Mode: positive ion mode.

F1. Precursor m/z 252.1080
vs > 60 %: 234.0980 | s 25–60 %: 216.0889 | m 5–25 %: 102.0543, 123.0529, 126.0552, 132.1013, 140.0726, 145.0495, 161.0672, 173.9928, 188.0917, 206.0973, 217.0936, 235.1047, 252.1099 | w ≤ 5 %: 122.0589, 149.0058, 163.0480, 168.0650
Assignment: Likely formula C9H17NO7 ([M+H]+, ion C9H18NO7+). RT = 0.4 min.
Candidates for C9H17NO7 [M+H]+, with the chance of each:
  N-(1-deoxy-fructopyranos-1-yl)-alanine betaine, CC(NCC1(O)OCC(O)C(O)C1O)C(=O)O (0.07)
  N-(1-Deoxy-1-fructosyl)alanine, CC(NCC1(O)OC(CO)C(O)C1O)C(=O)O (0.04)
  other (0.89)
Assigned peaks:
  102.0543 C4H8NO2+ (C5H10O5 lost)
  126.0552 C6H8NO2+ (C3H10O5 lost)
  132.1013 C6H14NO2+ (C3H4O5 lost)
  145.0495 C6H9O4+ (C3H9NO3 lost)
  168.0650 C8H10NO3+ (CH8O4 lost)
  188.0917 C8H14NO4+ (CH2O2 + H2O lost)
  216.0889 C9H14NO5+ (2 H2O lost)
  234.0980 C9H16NO6+ (H2O lost)
  252.1099 C9H18NO7+ precursor

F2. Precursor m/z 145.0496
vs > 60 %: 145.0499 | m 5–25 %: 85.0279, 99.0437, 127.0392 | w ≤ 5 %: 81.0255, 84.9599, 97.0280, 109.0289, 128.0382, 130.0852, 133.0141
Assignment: The ion is C6H9O4+. RT = 0.4 min.
Assigned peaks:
  85.0279 C4H5O2+ (C2H4O2 lost)
  97.0280 C5H5O2+ (CH4O2 lost)
  99.0437 C5H7O2+ (CH2O2 lost)
  109.0289 C6H5O2+ (2 H2O lost)
  127.0392 C6H7O3+ (H2O lost)
  145.0499 C6H9O4+ precursor

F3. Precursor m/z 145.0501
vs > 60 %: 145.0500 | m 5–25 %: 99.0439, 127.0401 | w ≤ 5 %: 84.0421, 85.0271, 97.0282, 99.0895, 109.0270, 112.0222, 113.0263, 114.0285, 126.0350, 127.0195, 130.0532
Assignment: The ion is C6H9O4+. RT = 0.9 min.
Assigned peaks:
  97.0282 C5H5O2+ (CH4O2 lost)
  99.0439 C5H7O2+ (CH2O2 lost)
  127.0401 C6H7O3+ (H2O lost)
  145.0500 C6H9O4+ precursor

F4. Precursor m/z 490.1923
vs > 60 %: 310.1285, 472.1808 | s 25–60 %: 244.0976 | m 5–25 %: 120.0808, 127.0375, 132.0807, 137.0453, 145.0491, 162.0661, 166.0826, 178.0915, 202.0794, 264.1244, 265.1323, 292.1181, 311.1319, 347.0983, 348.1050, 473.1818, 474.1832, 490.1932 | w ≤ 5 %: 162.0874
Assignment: Likely formula C21H31NO12 ([M+H]+, ion C21H32NO12+). RT = 1.0 min.
Candidates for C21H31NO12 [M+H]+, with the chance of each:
  O=C(O)C(Cc1ccccc1)NCC1(O)OCC(O)C(OC2OC(CO)C(O)C(O)C2O)C1O (0.30)
  O=C(O)C(Cc1ccccc1)NCC1(O)OC(CO)C(OC2OC(CO)C(O)C(O)C2O)C1O (in silico) (0.05)
  other (0.65)
Assigned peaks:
  120.0808 C8H10N+
  132.0807 C9H10N+
  137.0453 C4H9O5+
  145.0491 C6H9O4+
  244.0976 C14H14NO3+
  264.1244 C14H18NO4+
  292.1181 C15H18NO5+ (C6H14O7 lost)
  310.1285 C15H20NO6+ (C6H12O6 lost)
  347.0983 C14H19O10+ (C7H13NO2 lost)
  472.1808 C21H30NO11+ (H2O lost)
  490.1932 C21H32NO12+ precursor

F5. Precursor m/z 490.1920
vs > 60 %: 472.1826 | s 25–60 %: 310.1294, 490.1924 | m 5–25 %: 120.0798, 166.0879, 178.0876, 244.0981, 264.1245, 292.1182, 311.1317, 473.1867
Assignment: Likely formula C21H31NO12 ([M+H]+, ion C21H32NO12+). RT = 1.4 min.
Candidates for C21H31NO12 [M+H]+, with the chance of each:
  O=C(O)C(Cc1ccccc1)NCC1(O)OCC(O)C(OC2OC(CO)C(O)C(O)C2O)C1O (0.30)
  O=C(O)C(Cc1ccccc1)NCC1(O)OC(CO)C(OC2OC(CO)C(O)C(O)C2O)C1O (in silico) (0.05)
  other (0.65)
Assigned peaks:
  120.0798 C8H10N+
  166.0879 C9H12NO2+
  178.0876 C10H12NO2+
  244.0981 C14H14NO3+
  264.1245 C14H18NO4+
  292.1182 C15H18NO5+ (C6H14O7 lost)
  310.1294 C15H20NO6+ (C6H12O6 lost)
  472.1826 C21H30NO11+ (H2O lost)
  490.1924 C21H32NO12+ precursor

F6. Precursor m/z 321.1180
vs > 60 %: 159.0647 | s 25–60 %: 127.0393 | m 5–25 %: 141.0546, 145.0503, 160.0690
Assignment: Likely formula C13H20O9 ([M+H]+, ion C13H21O9+). RT = 2.3 min.
Candidates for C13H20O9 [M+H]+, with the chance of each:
  COC1=CC(=O)OC(C)C1OC1OC(CO)C(O)C(O)C1O (in silico) (0.16)
  other (0.84)
Assigned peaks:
  127.0393 C6H7O3+ (C7H14O6 lost)
  141.0546 C7H9O3+ (C6H12O6 lost)
  145.0503 C6H9O4+ (C7H12O5 lost)
  159.0647 C7H11O4+ (C6H10O5 lost)

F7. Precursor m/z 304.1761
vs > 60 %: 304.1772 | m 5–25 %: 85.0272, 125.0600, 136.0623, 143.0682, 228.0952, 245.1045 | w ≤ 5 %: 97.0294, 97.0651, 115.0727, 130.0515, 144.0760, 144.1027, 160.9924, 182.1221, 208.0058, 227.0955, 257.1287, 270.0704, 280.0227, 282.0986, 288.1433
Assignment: Lipid: CAR 7:1;O2 (C14H25NO6, [M+H]+). RT = 2.7 min.
Assigned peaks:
  97.0294 C5H5O2+
  97.0651 C6H9O+
  125.0600 C7H9O2+ (C7H17NO4 lost)
  144.1027 C7H14NO2+ (C7H12O4 lost)
  245.1045 C11H17O6+ (C3H9N lost)
  288.1433 C13H22NO6+ (CH4 lost)
  304.1772 C14H26NO6+ precursor

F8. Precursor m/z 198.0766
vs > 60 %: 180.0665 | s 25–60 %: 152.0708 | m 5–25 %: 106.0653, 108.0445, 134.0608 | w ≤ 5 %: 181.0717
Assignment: Likely formula C9H11NO4 ([M+H]+, ion C9H12NO4+). RT = 2.7 min.
Candidates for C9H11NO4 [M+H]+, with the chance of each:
  2-[2-formyl-5-(hydroxymethyl)pyrrol-1-yl]propanoic acid, CC(C(=O)O)n1c(C=O)ccc1CO (in silico) (0.07)
  alapyridaine, CC(C(=O)[O-])[n+]1cc(O)ccc1CO (0.04)
  other (0.89)
Assigned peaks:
  106.0653 C7H8N+ (C2H4O4 lost)
  108.0445 C6H6NO+ (C3H6O3 lost)
  134.0608 C8H8NO+ (CH2O2 + H2O lost)
  152.0708 C8H10NO2+ (CH2O2 lost)
  180.0665 C9H10NO3+ (H2O lost)

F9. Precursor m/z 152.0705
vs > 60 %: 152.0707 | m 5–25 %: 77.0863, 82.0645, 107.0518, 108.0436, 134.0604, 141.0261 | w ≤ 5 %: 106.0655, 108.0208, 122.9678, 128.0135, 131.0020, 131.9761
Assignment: Likely formula C8H9NO2 ([M+H]+, ion C8H10NO2+). RT = 2.7 min.
Assigned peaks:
  82.0645 C5H8N+ (C3H2O2 lost)
  106.0655 C7H8N+ (CH2O2 lost)
  108.0208 C6H4O2+•
  108.0436 C6H6NO+ (C2H4O lost)
  134.0604 C8H8NO+ (H2O lost)
  152.0707 C8H10NO2+ precursor

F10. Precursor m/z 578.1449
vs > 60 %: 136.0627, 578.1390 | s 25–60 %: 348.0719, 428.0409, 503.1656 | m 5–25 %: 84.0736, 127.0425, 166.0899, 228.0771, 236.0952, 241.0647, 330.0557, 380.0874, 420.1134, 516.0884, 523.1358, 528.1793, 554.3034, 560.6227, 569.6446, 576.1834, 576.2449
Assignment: Unassigned. RT = 3.0 min

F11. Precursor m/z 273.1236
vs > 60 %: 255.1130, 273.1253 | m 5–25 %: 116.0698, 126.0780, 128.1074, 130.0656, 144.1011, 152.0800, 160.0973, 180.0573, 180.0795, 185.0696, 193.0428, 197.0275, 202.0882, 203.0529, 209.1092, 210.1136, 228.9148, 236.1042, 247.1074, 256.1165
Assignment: Likely formula C15H16N2O3 ([M+H]+, ion C15H17N2O3+). RT = 3.6 min.
Candidates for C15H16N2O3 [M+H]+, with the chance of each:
  2-morpholin-4-yl-5-pyrrol-1-ylbenzoic acid, O=C(O)c1cc(-n2cccc2)ccc1N1CCOCC1 (0.20)
  other (0.80)
Assigned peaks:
  116.0698 C5H10NO2+ (C10H7NO lost)
  130.0656 C9H8N+ (C6H9NO3 lost)
  180.0573 C13H8O+•
  180.0795 C10H12O3+•
  202.0882 C12H12NO2+ (C3H5NO lost)
  209.1092 C14H13N2+ (CH2O2 + H2O lost)
  247.1074 C13H15N2O3+ (C2H2 lost)
  255.1130 C15H15N2O2+ (H2O lost)
  273.1253 C15H17N2O3+ precursor

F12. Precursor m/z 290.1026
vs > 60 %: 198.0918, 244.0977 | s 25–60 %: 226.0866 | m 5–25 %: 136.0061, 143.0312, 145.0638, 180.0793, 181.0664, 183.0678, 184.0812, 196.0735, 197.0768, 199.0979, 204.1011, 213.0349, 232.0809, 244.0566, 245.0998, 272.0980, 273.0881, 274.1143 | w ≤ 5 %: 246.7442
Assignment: Likely formula C15H15NO5 ([M+H]+, ion C15H16NO5+). RT = 3.7 min.
Assigned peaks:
  145.0638 C10H9O+ (C5H7NO4 lost)
  180.0793 C10H12O3+•
  181.0664 C13H9O+ (C2H7NO4 lost)
  183.0678 C12H9NO+•
  196.0735 C10H12O4+•
  198.0918 C13H12NO+ (C2H4O4 lost)
  204.1011 C12H14NO2+ (C3H2O3 lost)
  226.0866 C14H12NO2+ (CH2O2 + H2O lost)
  244.0977 C14H14NO3+ (CH2O2 lost)

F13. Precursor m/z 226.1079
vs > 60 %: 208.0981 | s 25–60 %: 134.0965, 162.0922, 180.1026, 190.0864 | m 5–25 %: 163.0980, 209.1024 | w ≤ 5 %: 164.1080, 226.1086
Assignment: Likely formula C11H15NO4 ([M+H]+, ion C11H16NO4+). RT = 4.2 min.
Assigned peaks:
  134.0965 C9H12N+ (C2H4O4 lost)
  162.0922 C10H12NO+ (CH2O2 + H2O lost)
  164.1080 C10H14NO+ (CH2O3 lost)
  180.1026 C10H14NO2+ (CH2O2 lost)
  190.0864 C11H12NO2+ (2 H2O lost)
  208.0981 C11H14NO3+ (H2O lost)
  226.1086 C11H16NO4+ precursor

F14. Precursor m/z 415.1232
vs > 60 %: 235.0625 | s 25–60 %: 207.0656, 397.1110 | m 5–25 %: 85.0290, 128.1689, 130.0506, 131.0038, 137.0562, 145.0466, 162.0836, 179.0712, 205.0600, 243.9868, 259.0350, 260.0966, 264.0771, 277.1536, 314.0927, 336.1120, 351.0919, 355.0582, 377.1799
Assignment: Best formula C19H21ClF2N2O4 as [M+H]+; not identified further. RT = 4.4 min.
Assigned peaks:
  85.0290 C4H5O2+
  130.0506 C5H8NO3+
  137.0562 C3H9N2O4+
  145.0466 C7H7F2O+
  207.0656 C11H11O4+
  235.0625 C12H12ClN2O+ (C7H10F2O3 lost)
  259.0350 C12H10ClF2O2+ (C7H12N2O2 lost)
  264.0771 C14H15ClNO2+ (C5H7F2NO2 lost)
  314.0927 C18H17ClNO2+ (CH5F2NO2 lost)
  397.1110 C19H20ClF2N2O3+ (H2O lost)

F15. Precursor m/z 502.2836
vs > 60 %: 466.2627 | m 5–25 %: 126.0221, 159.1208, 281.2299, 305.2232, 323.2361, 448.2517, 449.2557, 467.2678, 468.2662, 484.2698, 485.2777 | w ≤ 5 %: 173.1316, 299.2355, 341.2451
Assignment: Likely formula C25H43NO7S ([M+H]+, ion C25H44NO7S+). Likely class: Steroids and steroid derivatives. RT = 4.6 min.
Candidates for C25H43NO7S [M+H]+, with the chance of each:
  CC(CC(=O)NCCS(=O)(=O)O)C1CCC2C3C(O)C(O)C4CC(O)CCC4(C)C3CCC12C (in silico) (0.14)
  CC(CC(=O)NCCS(=O)(=O)O)C1CCC2C3C(O)CC4CC(O)CCC4(C)C3CC(O)C12C (0.06)
  other (0.80)
Assigned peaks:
  126.0221 C2H8NO3S+
  159.1208 C9H19S+
  173.1316 C13H17+
  281.2299 C18H33S+
  299.2355 C21H31O+
  323.2361 C23H31O+ (C2H13NO6S lost)
  448.2517 C25H38NO4S+ (3 H2O lost)
  466.2627 C25H40NO5S+ (2 H2O lost)

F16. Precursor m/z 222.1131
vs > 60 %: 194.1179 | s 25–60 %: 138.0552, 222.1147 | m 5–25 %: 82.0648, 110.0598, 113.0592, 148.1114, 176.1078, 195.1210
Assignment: The ion is C12H16NO3+. RT = 4.8 min.
Assigned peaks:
  82.0648 C5H8N+ (C7H8O3 lost)
  110.0598 C6H8NO+ (C6H8O2 lost)
  113.0592 C6H9O2+ (C6H7NO lost)
  138.0552 C7H8NO2+ (C5H8O lost)
  148.1114 C10H14N+ (C2H2O3 lost)
  176.1078 C11H14NO+ (CH2O2 lost)
  194.1179 C11H16NO2+ (CO lost)
  222.1147 C12H16NO3+ precursor

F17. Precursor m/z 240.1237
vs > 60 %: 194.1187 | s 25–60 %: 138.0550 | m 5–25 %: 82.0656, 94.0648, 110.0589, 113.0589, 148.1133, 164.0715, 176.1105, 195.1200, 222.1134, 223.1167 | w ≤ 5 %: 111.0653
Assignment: Likely formula C12H17NO4 ([M+H]+, ion C12H18NO4+). RT = 4.8 min.
Assigned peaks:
  82.0656 C5H8N+ (C7H10O4 lost)
  94.0648 C6H8N+ (C6H10O4 lost)
  113.0589 C6H9O2+ (C6H9NO2 lost)
  138.0550 C7H8NO2+ (C5H10O2 lost)
  148.1133 C10H14N+ (C2H4O4 lost)
  164.0715 C9H10NO2+ (C3H8O2 lost)
  194.1187 C11H16NO2+ (CH2O2 lost)
  222.1134 C12H16NO3+ (H2O lost)

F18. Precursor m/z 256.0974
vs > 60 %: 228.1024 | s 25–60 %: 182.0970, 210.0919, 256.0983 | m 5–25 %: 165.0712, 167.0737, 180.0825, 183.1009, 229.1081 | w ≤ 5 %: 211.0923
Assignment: Best ion formula, uncertain: C15H14NO3+. RT = 4.9 min.
Assigned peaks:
  165.0712 C13H9+ (C2H5NO3 lost)
  180.0825 C13H10N+ (C2H4O3 lost)
  182.0970 C13H12N+ (C2H2O3 lost)
  210.0919 C14H12NO+ (CH2O2 lost)
  228.1024 C14H14NO2+ (CO lost)
  256.0983 C15H14NO3+ precursor

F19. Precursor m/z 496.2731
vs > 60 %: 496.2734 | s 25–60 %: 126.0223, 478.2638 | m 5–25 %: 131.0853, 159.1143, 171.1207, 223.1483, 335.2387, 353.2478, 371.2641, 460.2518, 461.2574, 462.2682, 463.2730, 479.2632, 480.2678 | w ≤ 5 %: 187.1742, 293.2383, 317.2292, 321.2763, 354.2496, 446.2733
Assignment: The ion is C26H42NO6S+. Likely class: Steroids and steroid derivatives. Possibly formed in the source. RT = 5.3 min.
Assigned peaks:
  126.0223 C2H8NO3S+
  131.0853 C10H11+
  171.1207 C10H19S+
  223.1483 C17H19+
  353.2478 C24H33O2+ (C2H9NO4S lost)
  371.2641 C21H39O3S+ (C5H3NO3 lost)
  460.2518 C26H38NO4S+ (2 H2O lost)
  461.2574 C26H39NO4S+•
  478.2638 C26H40NO5S+ (H2O lost)
  496.2734 C26H42NO6S+ precursor

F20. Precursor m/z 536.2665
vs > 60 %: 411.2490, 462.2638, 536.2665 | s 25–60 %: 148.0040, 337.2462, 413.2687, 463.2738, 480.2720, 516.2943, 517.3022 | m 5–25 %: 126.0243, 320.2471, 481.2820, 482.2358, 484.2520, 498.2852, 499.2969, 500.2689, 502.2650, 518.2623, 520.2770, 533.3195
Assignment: Likely formula C26H43NO7S ([M+Na]+, ion C26H43NNaO7S+). Likely class: Steroids and steroid derivatives. RT = 5.5 min.
Candidates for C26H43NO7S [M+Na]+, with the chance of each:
  7-oxo-taurodeoxycholate, CC(CCC(=O)NCCS(=O)(=O)O)C1CCC2C3C(=O)CC4CC(O)CCC4(C)C3CC(O)C12C (0.21)
  other (0.79)
Assigned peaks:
  411.2490 C24H36NaO4+ (C2H7NO3S lost)
  462.2638 C24H41NNaO4S+ (C2H2O3 lost)
  536.2665 C26H43NNaO7S+ precursor

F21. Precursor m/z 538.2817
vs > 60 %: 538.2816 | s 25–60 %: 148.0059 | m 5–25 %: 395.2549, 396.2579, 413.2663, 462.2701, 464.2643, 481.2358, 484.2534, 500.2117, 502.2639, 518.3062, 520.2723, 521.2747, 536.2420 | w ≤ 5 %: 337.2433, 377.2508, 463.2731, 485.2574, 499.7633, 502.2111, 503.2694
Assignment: C26H45NO7S, [M+Na]+: Taurocholic acid or an isomer (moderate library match). CC(CCC(=O)NCCS(=O)(=O)O)C1CCC2C3C(O)CC4CC(O)CCC4(C)C3CC(O)C12C The isomer (((3a,7a,14a)-3,7,14-trihydroxy-24-oxocholan-24-yl)amino)ethanesulfonic acid (CC(CCC(=O)NCCS(=O)(=O)O)C1CCC2(O)C3C(O)CC4CC(O)CCC4(C)C3CCC12C) fits about as well. Class: Steroids and steroid derivatives. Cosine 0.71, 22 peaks. RT = 5.7 min.
Assigned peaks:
  148.0059 C4H6NO3S+
  413.2663 C24H38NaO4+ (C2H7NO3S lost)
  462.2701 C26H40NO4S+ (H5NaO3 lost)
  520.2723 C26H43NNaO6S+ (H2O lost)
  538.2816 C26H45NNaO7S+ precursor

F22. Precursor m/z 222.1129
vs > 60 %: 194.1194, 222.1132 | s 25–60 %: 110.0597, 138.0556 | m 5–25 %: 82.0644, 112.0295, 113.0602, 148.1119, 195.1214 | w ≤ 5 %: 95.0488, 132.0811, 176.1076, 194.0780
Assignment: Likely formula C12H15NO3 ([M+H]+, ion C12H16NO3+). RT = 5.9 min.
Assigned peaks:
  82.0644 C5H8N+ (C7H8O3 lost)
  95.0488 C6H7O+ (C6H9NO2 lost)
  110.0597 C6H8NO+ (C6H8O2 lost)
  113.0602 C6H9O2+ (C6H7NO lost)
  132.0811 C9H10N+ (C3H6O3 lost)
  138.0556 C7H8NO2+ (C5H8O lost)
  148.1119 C10H14N+ (C2H2O3 lost)
  176.1076 C11H14NO+ (CH2O2 lost)
  194.1194 C11H16NO2+ (CO lost)
  222.1132 C12H16NO3+ precursor

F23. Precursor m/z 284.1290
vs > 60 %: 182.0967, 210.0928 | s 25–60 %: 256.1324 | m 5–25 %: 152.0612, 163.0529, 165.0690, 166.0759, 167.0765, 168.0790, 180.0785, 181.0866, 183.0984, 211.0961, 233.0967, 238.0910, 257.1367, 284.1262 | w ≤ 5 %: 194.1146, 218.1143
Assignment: Likely formula C17H17NO3 ([M+H]+, ion C17H18NO3+). RT = 5.9 min.
Assigned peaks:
  165.0690 C13H9+ (C4H9NO3 lost)
  181.0866 C10H13O3+ (C7H5N lost)
  182.0967 C13H12N+ (C4H6O3 lost)
  210.0928 C14H12NO+ (C3H6O2 lost)
  256.1324 C16H18NO2+ (CO lost)
  284.1262 C17H18NO3+ precursor

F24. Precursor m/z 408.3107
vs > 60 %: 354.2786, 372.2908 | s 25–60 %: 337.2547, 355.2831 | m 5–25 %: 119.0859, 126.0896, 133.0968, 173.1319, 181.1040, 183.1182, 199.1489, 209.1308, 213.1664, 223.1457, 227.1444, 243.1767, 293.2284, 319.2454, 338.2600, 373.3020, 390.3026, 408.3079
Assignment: Likely formula C24H41NO4 ([M+H]+, ion C24H42NO4+). Likely class: Steroids and steroid derivatives. RT = 6.0 min.
Candidates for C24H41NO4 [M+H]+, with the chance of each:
  CC(CCC(N)=O)C1CCC2C3C(O)CC4CC(O)CCC4(C)C3CC(O)C12C (0.49)
  CC(CCC(=O)O)C1CCC2C3C(O)CC4CC(N)CCC4(C)C3CC(O)C12C (0.06)
  CC(CCC(N)=O)C1CCC2C3C(O)C(O)C4CC(O)CCC4(C)C3CCC12C (in silico) (0.03)
  other (0.42)
Assigned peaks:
  119.0859 C9H11+
  173.1319 C13H17+
  183.1182 C14H15+
  199.1489 C15H19+
  293.2284 C22H29+ (C2H13NO4 lost)
  337.2547 C24H33O+ (H9NO3 lost)
  354.2786 C24H36NO+ (3 H2O lost)
  372.2908 C24H38NO2+ (2 H2O lost)
  390.3026 C24H40NO3+ (H2O lost)
  408.3079 C24H42NO4+ precursor

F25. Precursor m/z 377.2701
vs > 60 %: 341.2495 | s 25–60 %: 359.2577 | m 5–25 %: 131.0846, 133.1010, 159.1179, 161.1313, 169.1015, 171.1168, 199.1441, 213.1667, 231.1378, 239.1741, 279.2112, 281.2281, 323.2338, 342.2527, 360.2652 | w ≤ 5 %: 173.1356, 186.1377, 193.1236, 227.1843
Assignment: The ion is C23H37O4+. Likely class: Steroids and steroid derivatives. RT = 6.1 min.
Assigned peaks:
  131.0846 C10H11+
  133.1010 C10H13+
  159.1179 C12H15+
  169.1015 C13H13+
  171.1168 C13H15+
  193.1236 C12H17O2+ (C11H20O2 lost)
  231.1378 C15H19O2+ (C8H18O2 lost)
  279.2112 C21H27+ (C2H10O4 lost)
  281.2281 C21H29+ (C2H8O4 lost)
  341.2495 C23H33O2+ (2 H2O lost)
  359.2577 C23H35O3+ (H2O lost)

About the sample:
Organism: Mus musculus
Instrument: maXis
Sample metadata: material: liver; treatment: saline, Streptococcus
Dataset: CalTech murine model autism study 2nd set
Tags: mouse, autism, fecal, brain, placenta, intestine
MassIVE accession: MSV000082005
